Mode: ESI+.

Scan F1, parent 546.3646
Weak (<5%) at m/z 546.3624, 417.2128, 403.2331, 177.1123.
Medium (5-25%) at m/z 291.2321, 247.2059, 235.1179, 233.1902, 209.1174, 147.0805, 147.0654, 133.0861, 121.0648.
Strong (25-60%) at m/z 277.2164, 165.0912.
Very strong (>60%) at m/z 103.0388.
Likely formula C28H48O9 ([M+NH4]+, ion C28H52NO9+). Likely class: Benzene and substituted derivatives. Observed at 958 s.
Peak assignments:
546.3624 = C28H52NO9+ (precursor)
291.2321 = C19H31O2+
277.2164 = C18H29O2+
247.2059 = C17H27O+
235.1179 = C10H19O6+
233.1902 = C16H25O+
209.1174 = C12H17O3+
177.1123 = C8H17O4+
165.0912 = C10H13O2+
147.0805 = C10H11O+
147.0654 = C6H11O4+
133.0861 = C6H13O3+
121.0648 = C8H9O+
103.0388 = C4H7O3+
Ranked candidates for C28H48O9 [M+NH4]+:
CC(C)(C)CC(C)(C)c1ccc(OCCOCCOCCOCCOCCOCCOCC(=O)O)cc1 (in silico), p=0.21
none of these, p=0.79

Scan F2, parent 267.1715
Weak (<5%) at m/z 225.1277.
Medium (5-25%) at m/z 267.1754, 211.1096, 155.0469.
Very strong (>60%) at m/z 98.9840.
Best structure, with high confidence: Tributyl phosphate, CCCCOP(=O)(OCCCC)OCCCC (C12H27O4P, [M+H]+). Observed at 796 s.
Peak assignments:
211.1096 = C8H20O4P+ (*OP(=O)(OCCCC)OCCCC)
155.0469 = C4H12O4P+ loss of C8H16
98.9840 = H4O4P+ loss of C12H24
Ranked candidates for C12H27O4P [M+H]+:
Tributyl phosphate, CCCCOP(=O)(OCCCC)OCCCC, p=0.91
none of these, p=0.09

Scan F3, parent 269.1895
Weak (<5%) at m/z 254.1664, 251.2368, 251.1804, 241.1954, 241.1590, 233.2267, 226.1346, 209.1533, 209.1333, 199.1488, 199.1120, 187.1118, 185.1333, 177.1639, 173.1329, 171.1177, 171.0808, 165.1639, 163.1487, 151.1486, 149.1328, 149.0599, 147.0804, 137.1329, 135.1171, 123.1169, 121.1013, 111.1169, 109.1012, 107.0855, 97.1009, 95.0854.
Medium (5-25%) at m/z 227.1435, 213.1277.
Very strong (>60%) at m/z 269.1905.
The ion is C19H25O+. Observed at 962 s.
Peak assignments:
269.1905 = C19H25O+ (precursor)
251.1804 = C19H23+ loss of H2O
227.1435 = C16H19O+ loss of C3H6
213.1277 = C15H17O+ loss of C4H8
209.1333 = C16H17+ loss of C3H8O
199.1120 = C14H15O+ loss of C5H10
187.1118 = C13H15O+ loss of C6H10
171.0808 = C12H11O+ loss of C7H14
163.1487 = C12H19+ loss of C7H6O
151.1486 = C11H19+ loss of C8H6O
149.1328 = C11H17+ loss of C8H8O
147.0804 = C10H11O+ loss of C9H14
137.1329 = C10H17+ loss of C9H8O
135.1171 = C10H15+ loss of C9H10O
123.1169 = C9H15+ loss of C10H10O
121.1013 = C9H13+ loss of C10H12O
109.1012 = C8H13+ loss of C11H12O
107.0855 = C8H11+ loss of C11H14O
97.1009 = C7H13+ loss of C12H12O
95.0854 = C7H11+ loss of C12H14O

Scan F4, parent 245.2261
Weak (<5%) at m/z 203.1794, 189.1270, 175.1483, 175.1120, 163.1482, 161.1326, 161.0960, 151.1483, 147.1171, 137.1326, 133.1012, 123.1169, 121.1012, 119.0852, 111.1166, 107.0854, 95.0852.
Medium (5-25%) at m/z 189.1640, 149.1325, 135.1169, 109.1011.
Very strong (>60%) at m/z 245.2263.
The ion is C18H29+. Observed at 1072 s.
Peak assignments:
245.2263 = C18H29+ (precursor)
203.1794 = C15H23+ loss of C3H6
189.1640 = C14H21+ loss of C4H8
175.1483 = C13H19+ loss of C5H10
163.1482 = C12H19+ loss of C6H10
161.1326 = C12H17+ loss of C6H12
151.1483 = C11H19+ loss of C7H10
149.1325 = C11H17+ loss of C7H12
147.1171 = C11H15+ loss of C7H14
137.1326 = C10H17+ loss of C8H12
135.1169 = C10H15+ loss of C8H14
133.1012 = C10H13+ loss of C8H16
123.1169 = C9H15+ loss of C9H14
121.1012 = C9H13+ loss of C9H16
119.0852 = C9H11+ loss of C9H18
111.1166 = C8H15+ loss of C10H14
109.1011 = C8H13+ loss of C10H16
107.0854 = C8H11+ loss of C10H18
95.0852 = C7H11+ loss of C11H18

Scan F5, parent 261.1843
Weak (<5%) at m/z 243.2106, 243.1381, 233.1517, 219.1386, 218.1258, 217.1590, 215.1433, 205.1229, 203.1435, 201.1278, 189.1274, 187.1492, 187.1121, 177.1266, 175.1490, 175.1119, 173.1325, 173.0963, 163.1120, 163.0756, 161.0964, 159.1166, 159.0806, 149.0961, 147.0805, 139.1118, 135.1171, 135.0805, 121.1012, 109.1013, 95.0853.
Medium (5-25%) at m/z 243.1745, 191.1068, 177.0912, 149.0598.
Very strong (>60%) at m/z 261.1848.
Likely formula C17H24O2 ([M+H]+, ion C17H25O2+). Observed at 788 s.
Peak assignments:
261.1848 = C17H25O2+ (precursor)
243.1745 = C17H23O+ loss of H2O
217.1590 = C15H21O+ loss of C2H4O
215.1433 = C15H19O+ loss of C2H6O
205.1229 = C13H17O2+ loss of C4H8
203.1435 = C14H19O+ loss of C3H6O
201.1278 = C14H17O+ loss of C3H8O
191.1068 = C12H15O2+ loss of C5H10
189.1274 = C13H17O+ loss of C4H8O
187.1121 = C13H15O+ loss of C4H10O
177.1266 = C12H17O+ loss of C5H8O
177.0912 = C11H13O2+ loss of C6H12
175.1490 = C13H19+ loss of C4H6O2
175.1119 = C12H15O+ loss of C5H10O
173.0963 = C12H13O+ loss of C5H12O
163.1120 = C11H15O+ loss of C6H10O
163.0756 = C10H11O2+ loss of C7H14
161.0964 = C11H13O+ loss of C6H12O
159.1166 = C12H15+ loss of C5H10O2
159.0806 = C11H11O+ loss of C6H14O
149.0961 = C10H13O+ loss of C7H12O
149.0598 = C9H9O2+ loss of C8H16
139.1118 = C9H15O+ loss of C8H10O
135.0805 = C9H11O+ loss of C8H14O
121.1012 = C9H13+ loss of C8H12O2
95.0853 = C7H11+ loss of C10H14O2

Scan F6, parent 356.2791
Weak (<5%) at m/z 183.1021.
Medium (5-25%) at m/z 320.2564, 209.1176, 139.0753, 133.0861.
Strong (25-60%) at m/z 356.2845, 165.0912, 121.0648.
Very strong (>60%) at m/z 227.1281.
The ion is C20H38NO4+. Likely class: Benzene and substituted derivatives. Observed at 877 s.
Peak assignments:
227.1281 = C12H19O4+ loss of C8H19N
165.0912 = C10H13O2+ loss of C10H25NO2
139.0753 = C8H11O2+
121.0648 = C8H9O+

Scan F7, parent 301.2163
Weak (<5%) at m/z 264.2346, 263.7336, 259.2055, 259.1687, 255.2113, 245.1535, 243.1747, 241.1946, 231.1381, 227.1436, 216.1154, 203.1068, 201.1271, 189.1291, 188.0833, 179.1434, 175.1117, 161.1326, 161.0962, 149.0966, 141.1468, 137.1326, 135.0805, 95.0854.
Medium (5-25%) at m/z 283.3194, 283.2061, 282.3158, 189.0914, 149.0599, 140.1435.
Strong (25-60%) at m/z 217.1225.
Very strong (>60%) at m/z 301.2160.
Likely formula C20H28O2 ([M+H]+, ion C20H29O2+). Observed at 999 s.
Peak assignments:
301.2160 = C20H29O2+ (precursor)
283.2061 = C20H27O+ loss of H2O
259.1687 = C17H23O2+ loss of C3H6
255.2113 = C19H27+ loss of CH2O2
245.1535 = C16H21O2+ loss of C4H8
243.1747 = C17H23O+ loss of C3H6O
231.1381 = C15H19O2+ loss of C5H10
227.1436 = C16H19O+ loss of C4H10O
217.1225 = C14H17O2+ loss of C6H12
189.0914 = C12H13O2+ loss of C8H16
179.1434 = C12H19O+ loss of C8H10O
175.1117 = C12H15O+ loss of C8H14O
161.0962 = C11H13O+ loss of C9H16O
149.0599 = C9H9O2+ loss of C11H20
137.1326 = C10H17+ loss of C10H12O2
135.0805 = C9H11O+ loss of C11H18O
95.0854 = C7H11+

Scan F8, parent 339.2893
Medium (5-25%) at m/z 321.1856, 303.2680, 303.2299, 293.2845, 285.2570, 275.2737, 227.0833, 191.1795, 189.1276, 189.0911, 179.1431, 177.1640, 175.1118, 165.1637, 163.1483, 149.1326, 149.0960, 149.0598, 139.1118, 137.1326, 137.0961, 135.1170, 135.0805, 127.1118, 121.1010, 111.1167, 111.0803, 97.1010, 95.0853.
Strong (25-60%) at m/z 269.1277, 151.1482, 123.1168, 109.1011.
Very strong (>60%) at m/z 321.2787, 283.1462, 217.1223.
The ion is C21H39O3+. Observed at 852 s.
Peak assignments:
321.2787 = C21H37O2+ loss of H2O
303.2680 = C21H35O+ loss of 2 H2O
293.2845 = C20H37O+ loss of CH2O2
285.2570 = C21H33+ loss of 3 H2O
275.2737 = C20H35+ loss of CH2O2 + H2O
191.1795 = C14H23+ loss of C7H16O3
179.1431 = C12H19O+ loss of C9H20O2
177.1640 = C13H21+ loss of C8H18O3
175.1118 = C12H15O+ loss of C9H24O2
165.1637 = C12H21+ loss of C9H18O3
163.1483 = C12H19+ loss of C9H20O3
151.1482 = C11H19+ loss of C10H20O3
149.1326 = C11H17+ loss of C10H22O3
149.0960 = C10H13O+ loss of C11H26O2
139.1118 = C9H15O+
137.1326 = C10H17+
137.0961 = C9H13O+
135.1170 = C10H15+
135.0805 = C9H11O+
127.1118 = C8H15O+
123.1168 = C9H15+
121.1010 = C9H13+
111.1167 = C8H15+
111.0803 = C7H11O+
109.1011 = C8H13+
97.1010 = C7H13+
95.0853 = C7H11+

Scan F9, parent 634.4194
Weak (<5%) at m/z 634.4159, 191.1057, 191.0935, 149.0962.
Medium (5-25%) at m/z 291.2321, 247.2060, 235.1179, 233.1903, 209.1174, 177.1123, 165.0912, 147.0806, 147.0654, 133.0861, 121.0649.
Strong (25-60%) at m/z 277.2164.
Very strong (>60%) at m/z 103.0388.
Likely formula C32H56O11 ([M+NH4]+, ion C32H60NO11+). Observed at 902 s.
Peak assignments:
634.4159 = C32H60NO11+ (precursor)
291.2321 = C19H31O2+
277.2164 = C18H29O2+
247.2060 = C17H27O+
235.1179 = C10H19O6+
233.1903 = C16H25O+
209.1174 = C12H17O3+
177.1123 = C8H17O4+
165.0912 = C10H13O2+
147.0806 = C10H11O+
147.0654 = C6H11O4+
133.0861 = C6H13O3+
121.0649 = C8H9O+
103.0388 = C4H7O3+
Ranked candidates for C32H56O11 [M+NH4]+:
CC(C)(C)CC(C)(C)c1ccc(OCCOCCOCCOCCOCCOCCOCCOCCOCC(=O)O)cc1 (in silico), p=0.16
CCCCCCCCc1ccc(OCCOCCOCCOCCOCCOCCOCCOCCOCC(=O)O)cc1, p=0.07
CCCCCCCCc1ccccc1OCCOCCOCCOCCOCCOCCOCCOCCOCC(=O)O, p=0.04
none of these, p=0.73

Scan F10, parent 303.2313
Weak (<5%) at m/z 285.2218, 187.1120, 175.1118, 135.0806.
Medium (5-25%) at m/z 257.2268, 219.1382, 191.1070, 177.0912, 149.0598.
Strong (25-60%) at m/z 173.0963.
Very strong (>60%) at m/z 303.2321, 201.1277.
The ion is C20H31O2+. Observed at 1191 s.
Peak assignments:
303.2321 = C20H31O2+ (precursor)
257.2268 = C19H29+ loss of CH2O2
219.1382 = C14H19O2+ loss of C6H12
201.1277 = C14H17O+ loss of C6H14O
191.1070 = C12H15O2+ loss of C8H16
177.0912 = C11H13O2+ loss of C9H18
173.0963 = C12H13O+ loss of C8H18O
149.0598 = C9H9O2+ loss of C11H22
135.0806 = C9H11O+ loss of C11H20O

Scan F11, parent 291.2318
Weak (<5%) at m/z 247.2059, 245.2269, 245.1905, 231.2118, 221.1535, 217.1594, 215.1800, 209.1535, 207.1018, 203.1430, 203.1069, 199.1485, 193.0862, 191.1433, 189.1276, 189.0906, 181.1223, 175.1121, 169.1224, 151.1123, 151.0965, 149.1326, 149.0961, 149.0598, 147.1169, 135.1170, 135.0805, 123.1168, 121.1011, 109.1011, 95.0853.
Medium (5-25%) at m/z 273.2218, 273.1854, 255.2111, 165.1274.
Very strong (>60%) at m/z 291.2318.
Likely formula C19H30O2 ([M+H]+, ion C19H31O2+). Observed at 780 s.
Peak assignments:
291.2318 = C19H31O2+ (precursor)
273.2218 = C19H29O+ loss of H2O
255.2111 = C19H27+ loss of 2 H2O
247.2059 = C17H27O+ loss of C2H4O
245.2269 = C18H29+ loss of CH2O2
245.1905 = C17H25O+ loss of C2H6O
231.2118 = C17H27+ loss of C2H4O2
221.1535 = C14H21O2+ loss of C5H10
217.1594 = C15H21O+ loss of C4H10O
215.1800 = C16H23+ loss of C3H8O2
209.1535 = C13H21O2+ loss of C6H10
203.1430 = C14H19O+ loss of C5H12O
191.1433 = C13H19O+ loss of C6H12O
189.1276 = C13H17O+ loss of C6H14O
181.1223 = C11H17O2+ loss of C8H14
175.1121 = C12H15O+ loss of C7H16O
169.1224 = C10H17O2+ loss of C9H14
165.1274 = C11H17O+ loss of C8H14O
151.1123 = C10H15O+ loss of C9H16O
149.1326 = C11H17+ loss of C8H14O2
149.0961 = C10H13O+ loss of C9H18O
149.0598 = C9H9O2+ loss of C10H22
147.1169 = C11H15+ loss of C8H16O2
135.1170 = C10H15+ loss of C9H16O2
135.0805 = C9H11O+ loss of C10H20O
123.1168 = C9H15+ loss of C10H16O2
121.1011 = C9H13+ loss of C10H18O2
109.1011 = C8H13+ loss of C11H18O2
95.0853 = C7H11+ loss of C12H20O2

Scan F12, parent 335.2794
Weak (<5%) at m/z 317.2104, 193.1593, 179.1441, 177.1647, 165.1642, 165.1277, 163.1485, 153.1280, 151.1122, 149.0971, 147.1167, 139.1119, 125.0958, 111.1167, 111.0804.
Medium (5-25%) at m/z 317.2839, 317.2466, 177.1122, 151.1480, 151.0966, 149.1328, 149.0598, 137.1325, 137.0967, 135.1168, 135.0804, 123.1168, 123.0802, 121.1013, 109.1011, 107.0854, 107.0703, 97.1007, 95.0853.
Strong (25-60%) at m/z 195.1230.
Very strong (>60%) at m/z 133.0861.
Likely formula C18H38O5 ([M+H]+, ion C18H39O5+). Observed at 866 s.
Peak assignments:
195.1230 = C8H19O5+ loss of C10H20
177.1647 = C13H21+ loss of C5H18O5
165.1642 = C12H21+ loss of C6H18O5
165.1277 = C11H17O+ loss of C7H22O4
163.1485 = C12H19+ loss of C6H20O5
153.1280 = C10H17O+ loss of C8H22O4
151.1480 = C11H19+ loss of C7H20O5
151.1122 = C10H15O+ loss of C8H24O4
151.0966 = C6H15O4+ loss of C12H24O
149.1328 = C11H17+ loss of C7H22O5
147.1167 = C11H15+ loss of C7H24O5
139.1119 = C9H15O+ loss of C9H24O4
137.1325 = C10H17+ loss of C8H22O5
137.0967 = C9H13O+ loss of C9H26O4
135.1168 = C10H15+
135.0804 = C9H11O+
123.1168 = C9H15+
123.0802 = C8H11O+
121.1013 = C9H13+
109.1011 = C8H13+
107.0854 = C8H11+
107.0703 = C4H11O3+
97.1007 = C7H13+
95.0853 = C7H11+
Ranked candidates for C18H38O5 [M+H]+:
2-[2-[2-(2-decoxyethoxy)ethoxy]ethoxy]ethanol, CCCCCCCCCCOCCOCCOCCOCCO, p=0.43
none of these, p=0.57

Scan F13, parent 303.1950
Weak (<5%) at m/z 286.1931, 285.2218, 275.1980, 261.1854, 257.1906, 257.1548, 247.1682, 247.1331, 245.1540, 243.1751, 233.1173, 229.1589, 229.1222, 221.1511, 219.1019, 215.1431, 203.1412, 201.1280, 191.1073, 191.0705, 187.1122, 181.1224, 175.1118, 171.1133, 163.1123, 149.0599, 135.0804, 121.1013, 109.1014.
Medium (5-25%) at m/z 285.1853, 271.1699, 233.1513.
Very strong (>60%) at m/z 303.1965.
The ion is C19H27O3+. Observed at 693 s.
Peak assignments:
303.1965 = C19H27O3+ (precursor)
285.1853 = C19H25O2+ loss of H2O
271.1699 = C18H23O2+ loss of CH4O
261.1854 = C17H25O2+ loss of C2H2O
257.1906 = C18H25O+ loss of CH2O2
257.1548 = C17H21O2+ loss of C2H6O
247.1331 = C15H19O3+ loss of C4H8
243.1751 = C17H23O+ loss of C2H4O2
233.1173 = C14H17O3+ loss of C5H10
229.1589 = C16H21O+ loss of C3H6O2
219.1019 = C13H15O3+ loss of C6H12
201.1280 = C14H17O+ loss of C5H10O2
191.0705 = C11H11O3+ loss of C8H16
181.1224 = C11H17O2+ loss of C8H10O
163.1123 = C11H15O+ loss of C8H12O2
149.0599 = C9H9O2+ loss of C10H18O
135.0804 = C9H11O+ loss of C10H16O2
109.1014 = C8H13+ loss of C11H14O3

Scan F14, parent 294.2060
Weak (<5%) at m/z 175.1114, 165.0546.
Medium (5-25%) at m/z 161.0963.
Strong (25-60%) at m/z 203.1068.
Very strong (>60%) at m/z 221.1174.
The ion is C17H28NO3+. Likely class: Benzene and substituted derivatives. Observed at 681 s.
Peak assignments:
221.1174 = C13H17O3+ loss of C4H11N
175.1114 = C12H15O+ loss of C5H13NO2
161.0963 = C11H13O+ loss of C6H15NO2

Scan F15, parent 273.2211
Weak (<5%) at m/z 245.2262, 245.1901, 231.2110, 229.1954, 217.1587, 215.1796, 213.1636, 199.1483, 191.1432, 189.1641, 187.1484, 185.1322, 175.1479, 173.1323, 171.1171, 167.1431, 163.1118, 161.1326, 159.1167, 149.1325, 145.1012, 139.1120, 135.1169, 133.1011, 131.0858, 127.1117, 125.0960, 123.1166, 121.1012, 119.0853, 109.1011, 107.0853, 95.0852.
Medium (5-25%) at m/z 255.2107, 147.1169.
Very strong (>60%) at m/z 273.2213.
The ion is C19H29O+. Observed at 1070 s.
Peak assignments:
273.2213 = C19H29O+ (precursor)
255.2107 = C19H27+ loss of H2O
245.2262 = C18H29+ loss of CO
245.1901 = C17H25O+ loss of C2H4
231.2110 = C17H27+ loss of C2H2O
229.1954 = C17H25+ loss of C2H4O
217.1587 = C15H21O+ loss of C4H8
215.1796 = C16H23+ loss of C3H6O
213.1636 = C16H21+ loss of C3H8O
199.1483 = C15H19+ loss of C4H10O
191.1432 = C13H19O+ loss of C6H10
189.1641 = C14H21+ loss of C5H8O
187.1484 = C14H19+ loss of C5H10O
185.1322 = C14H17+ loss of C5H12O
175.1479 = C13H19+ loss of C6H10O
173.1323 = C13H17+ loss of C6H12O
171.1171 = C13H15+ loss of C6H14O
167.1431 = C11H19O+ loss of C8H10
163.1118 = C11H15O+ loss of C8H14
161.1326 = C12H17+ loss of C7H12O
159.1167 = C12H15+ loss of C7H14O
149.1325 = C11H17+ loss of C8H12O
147.1169 = C11H15+ loss of C8H14O
145.1012 = C11H13+ loss of C8H16O
139.1120 = C9H15O+ loss of C10H14
135.1169 = C10H15+ loss of C9H14O
133.1011 = C10H13+ loss of C9H16O
131.0858 = C10H11+ loss of C9H18O
127.1117 = C8H15O+ loss of C11H14
121.1012 = C9H13+ loss of C10H16O
119.0853 = C9H11+ loss of C10H18O
109.1011 = C8H13+ loss of C11H16O
107.0853 = C8H11+ loss of C11H18O
95.0852 = C7H11+ loss of C12H18O

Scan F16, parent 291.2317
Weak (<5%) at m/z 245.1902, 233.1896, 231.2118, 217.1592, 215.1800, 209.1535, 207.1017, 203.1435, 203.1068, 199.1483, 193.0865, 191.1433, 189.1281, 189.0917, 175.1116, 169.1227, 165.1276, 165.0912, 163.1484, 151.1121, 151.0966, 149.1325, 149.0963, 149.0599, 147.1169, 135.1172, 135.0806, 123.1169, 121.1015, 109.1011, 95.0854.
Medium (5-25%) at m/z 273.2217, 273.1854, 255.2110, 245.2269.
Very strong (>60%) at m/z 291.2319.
The ion is C19H31O2+. Observed at 840 s.
Peak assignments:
291.2319 = C19H31O2+ (precursor)
273.2217 = C19H29O+ loss of H2O
255.2110 = C19H27+ loss of 2 H2O
245.2269 = C18H29+ loss of CH2O2
245.1902 = C17H25O+ loss of C2H6O
231.2118 = C17H27+ loss of C2H4O2
217.1592 = C15H21O+ loss of C4H10O
215.1800 = C16H23+ loss of C3H8O2
203.1435 = C14H19O+ loss of C5H12O
191.1433 = C13H19O+ loss of C6H12O
169.1227 = C10H17O2+ loss of C9H14
165.1276 = C11H17O+ loss of C8H14O
165.0912 = C10H13O2+ loss of C9H18
163.1484 = C12H19+ loss of C7H12O2
151.1121 = C10H15O+ loss of C9H16O
149.1325 = C11H17+ loss of C8H14O2
149.0963 = C10H13O+ loss of C9H18O
149.0599 = C9H9O2+ loss of C10H22
147.1169 = C11H15+ loss of C8H16O2
135.1172 = C10H15+ loss of C9H16O2
135.0806 = C9H11O+ loss of C10H20O
123.1169 = C9H15+ loss of C10H16O2
121.1015 = C9H13+ loss of C10H18O2
109.1011 = C8H13+ loss of C11H18O2
95.0854 = C7H11+ loss of C12H20O2

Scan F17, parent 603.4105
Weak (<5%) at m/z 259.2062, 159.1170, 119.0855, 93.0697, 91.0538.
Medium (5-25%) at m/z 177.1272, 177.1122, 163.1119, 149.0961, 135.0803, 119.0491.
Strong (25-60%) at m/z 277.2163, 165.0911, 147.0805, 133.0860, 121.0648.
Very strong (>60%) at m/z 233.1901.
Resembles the [M+H]+ spectrum of Nonoxynol-9 (CCCCCCCCCc1ccc(OCCOCCOCCOCCOCCOCCOCCOCCOCCO)cc1, m/z 617.4259); the precursor differs by -CH2. (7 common, 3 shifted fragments) Likely C32H58O10, observed as [M+H]+. The scaffold is a hypothesis. Observed at 783 s.
Peak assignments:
277.2163 = C18H29O2+
233.1901 = C16H25O+
177.1122 = C8H17O4+
165.0911 = C10H13O2+
147.0805 = C10H11O+
133.0860 = C6H13O3+
121.0648 = C8H9O+
91.0538 = C7H7+

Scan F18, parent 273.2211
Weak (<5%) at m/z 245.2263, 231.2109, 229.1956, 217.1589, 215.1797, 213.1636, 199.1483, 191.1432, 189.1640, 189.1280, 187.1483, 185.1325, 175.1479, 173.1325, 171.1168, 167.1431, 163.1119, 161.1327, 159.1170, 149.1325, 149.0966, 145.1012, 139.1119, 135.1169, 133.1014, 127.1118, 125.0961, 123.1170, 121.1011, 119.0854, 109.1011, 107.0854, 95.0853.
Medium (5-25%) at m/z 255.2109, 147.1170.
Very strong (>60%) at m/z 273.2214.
The ion is C19H29O+. Observed at 936 s.
Peak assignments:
273.2214 = C19H29O+ (precursor)
255.2109 = C19H27+ loss of H2O
245.2263 = C18H29+ loss of CO
231.2109 = C17H27+ loss of C2H2O
229.1956 = C17H25+ loss of C2H4O
217.1589 = C15H21O+ loss of C4H8
215.1797 = C16H23+ loss of C3H6O
213.1636 = C16H21+ loss of C3H8O
199.1483 = C15H19+ loss of C4H10O
191.1432 = C13H19O+ loss of C6H10
189.1640 = C14H21+ loss of C5H8O
189.1280 = C13H17O+ loss of C6H12
187.1483 = C14H19+ loss of C5H10O
185.1325 = C14H17+ loss of C5H12O
175.1479 = C13H19+ loss of C6H10O
173.1325 = C13H17+ loss of C6H12O
171.1168 = C13H15+ loss of C6H14O
167.1431 = C11H19O+ loss of C8H10
163.1119 = C11H15O+ loss of C8H14
161.1327 = C12H17+ loss of C7H12O
159.1170 = C12H15+ loss of C7H14O
149.1325 = C11H17+ loss of C8H12O
149.0966 = C10H13O+ loss of C9H16
147.1170 = C11H15+ loss of C8H14O
145.1012 = C11H13+ loss of C8H16O
139.1119 = C9H15O+ loss of C10H14
135.1169 = C10H15+ loss of C9H14O
133.1014 = C10H13+ loss of C9H16O
127.1118 = C8H15O+ loss of C11H14
125.0961 = C8H13O+ loss of C11H16
123.1170 = C9H15+ loss of C10H14O
121.1011 = C9H13+ loss of C10H16O
119.0854 = C9H11+ loss of C10H18O
109.1011 = C8H13+ loss of C11H16O
107.0854 = C8H11+ loss of C11H18O
95.0853 = C7H11+ loss of C12H18O

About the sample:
Species: Homo sapiens
Acquired on: LTQ Orbitrap Velos
Preparation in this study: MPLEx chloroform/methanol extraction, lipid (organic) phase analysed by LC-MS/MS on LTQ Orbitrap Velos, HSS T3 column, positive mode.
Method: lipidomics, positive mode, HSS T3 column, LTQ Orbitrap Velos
Treatment: icMERS-CoV infection
Material: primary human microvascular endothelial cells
Extract: MPLEx chloroform phase (lipids)
Time: 36 h
Title: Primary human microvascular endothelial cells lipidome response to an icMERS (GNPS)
